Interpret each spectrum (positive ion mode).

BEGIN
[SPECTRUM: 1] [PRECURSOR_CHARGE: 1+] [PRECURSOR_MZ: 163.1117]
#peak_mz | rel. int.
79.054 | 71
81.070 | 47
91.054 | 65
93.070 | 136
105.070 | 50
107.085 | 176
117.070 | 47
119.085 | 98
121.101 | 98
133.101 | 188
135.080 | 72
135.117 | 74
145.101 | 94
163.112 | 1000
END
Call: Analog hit: Dihydrojasmonic Acid | CCCCCC1C(=O)CCC1CC(=O)O | [M+H-2H2O]+ | delta -14.0157 | -CH2. Ion formula C11H15O+. Treat the relationship as a lead only. tR 318 s.

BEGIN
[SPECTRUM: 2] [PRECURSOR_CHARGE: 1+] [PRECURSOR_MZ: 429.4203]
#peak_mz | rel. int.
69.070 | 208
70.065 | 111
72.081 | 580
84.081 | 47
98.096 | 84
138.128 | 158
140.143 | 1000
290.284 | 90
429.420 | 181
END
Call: Composition C29H53N2+; not identified further. tR 319 s.

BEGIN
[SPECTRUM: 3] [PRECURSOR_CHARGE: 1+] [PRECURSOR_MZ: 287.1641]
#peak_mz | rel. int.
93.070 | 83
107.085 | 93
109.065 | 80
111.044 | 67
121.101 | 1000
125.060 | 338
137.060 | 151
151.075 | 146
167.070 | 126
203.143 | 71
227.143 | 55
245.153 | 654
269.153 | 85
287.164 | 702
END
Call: Composition C18H23O3+; not identified further. tR 320 s.

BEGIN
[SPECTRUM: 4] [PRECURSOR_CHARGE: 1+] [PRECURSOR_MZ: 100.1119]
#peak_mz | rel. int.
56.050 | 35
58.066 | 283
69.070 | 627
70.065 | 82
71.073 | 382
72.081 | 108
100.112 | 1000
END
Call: Composition C6H14N+; not identified further. tR 321 s.

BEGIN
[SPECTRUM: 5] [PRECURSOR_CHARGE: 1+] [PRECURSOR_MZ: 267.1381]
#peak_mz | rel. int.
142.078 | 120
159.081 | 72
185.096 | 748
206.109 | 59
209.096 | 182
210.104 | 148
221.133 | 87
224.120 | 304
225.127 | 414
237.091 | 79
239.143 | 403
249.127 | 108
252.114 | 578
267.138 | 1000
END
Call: Composition C18H19O2+; not identified further. tR 323 s.

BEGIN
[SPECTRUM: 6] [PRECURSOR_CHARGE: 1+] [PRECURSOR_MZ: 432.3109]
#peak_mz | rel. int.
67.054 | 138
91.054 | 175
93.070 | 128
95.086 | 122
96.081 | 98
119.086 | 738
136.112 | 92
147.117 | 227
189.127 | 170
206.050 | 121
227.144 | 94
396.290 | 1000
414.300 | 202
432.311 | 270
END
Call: Composition C26H42NO4+; not identified further. tR 323 s.

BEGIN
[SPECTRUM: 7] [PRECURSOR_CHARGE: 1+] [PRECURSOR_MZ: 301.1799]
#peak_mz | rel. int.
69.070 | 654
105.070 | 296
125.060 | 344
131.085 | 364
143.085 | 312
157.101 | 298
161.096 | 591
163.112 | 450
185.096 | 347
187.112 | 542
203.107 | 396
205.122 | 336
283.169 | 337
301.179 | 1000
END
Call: Composition C19H25O3+; not identified further. tR 325 s.

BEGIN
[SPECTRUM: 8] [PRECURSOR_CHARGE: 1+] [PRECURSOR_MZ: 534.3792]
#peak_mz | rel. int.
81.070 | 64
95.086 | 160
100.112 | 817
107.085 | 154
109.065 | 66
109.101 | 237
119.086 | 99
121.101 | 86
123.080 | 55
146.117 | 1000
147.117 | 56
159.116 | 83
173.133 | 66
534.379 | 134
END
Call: Composition C31H52NO6+; not identified further. tR 328 s.

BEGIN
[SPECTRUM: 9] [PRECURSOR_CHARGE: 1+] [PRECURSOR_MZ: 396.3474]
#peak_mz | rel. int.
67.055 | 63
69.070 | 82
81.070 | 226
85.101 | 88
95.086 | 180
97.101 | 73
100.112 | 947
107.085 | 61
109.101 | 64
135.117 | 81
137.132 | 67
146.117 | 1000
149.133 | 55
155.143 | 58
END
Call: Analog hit: FA 17:1 amide of leucine | [M+H]+ | delta +14.0157 | +CH2. Formula C24H45NO3, [M+H]+. Reads as one more CH2 (methylated form or homolog). tR 332 s.

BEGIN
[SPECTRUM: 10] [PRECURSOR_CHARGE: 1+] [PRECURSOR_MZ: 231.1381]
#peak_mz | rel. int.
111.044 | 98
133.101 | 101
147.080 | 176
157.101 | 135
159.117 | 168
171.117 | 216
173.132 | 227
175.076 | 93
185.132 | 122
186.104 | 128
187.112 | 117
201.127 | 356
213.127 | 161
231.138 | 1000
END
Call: Composition C15H19O2+; not identified further. tR 333 s.

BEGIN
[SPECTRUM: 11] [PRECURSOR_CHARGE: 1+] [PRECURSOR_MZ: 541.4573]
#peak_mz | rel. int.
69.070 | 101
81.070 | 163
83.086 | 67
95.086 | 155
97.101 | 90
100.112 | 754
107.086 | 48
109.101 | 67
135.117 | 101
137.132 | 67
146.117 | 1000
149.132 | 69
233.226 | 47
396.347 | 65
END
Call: Formula only (level 4): C31H60N2O5, [M+H]+. tR 336 s.

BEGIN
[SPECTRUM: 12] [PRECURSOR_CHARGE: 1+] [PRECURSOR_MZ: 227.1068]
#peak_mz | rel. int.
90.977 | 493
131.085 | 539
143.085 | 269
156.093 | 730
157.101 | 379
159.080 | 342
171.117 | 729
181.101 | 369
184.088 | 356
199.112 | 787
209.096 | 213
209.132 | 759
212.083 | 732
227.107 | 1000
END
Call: Composition C15H15O2+; not identified further. tR 344 s.

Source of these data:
Source given for the study: environmental samples
MS platform: Q Exactive
Method: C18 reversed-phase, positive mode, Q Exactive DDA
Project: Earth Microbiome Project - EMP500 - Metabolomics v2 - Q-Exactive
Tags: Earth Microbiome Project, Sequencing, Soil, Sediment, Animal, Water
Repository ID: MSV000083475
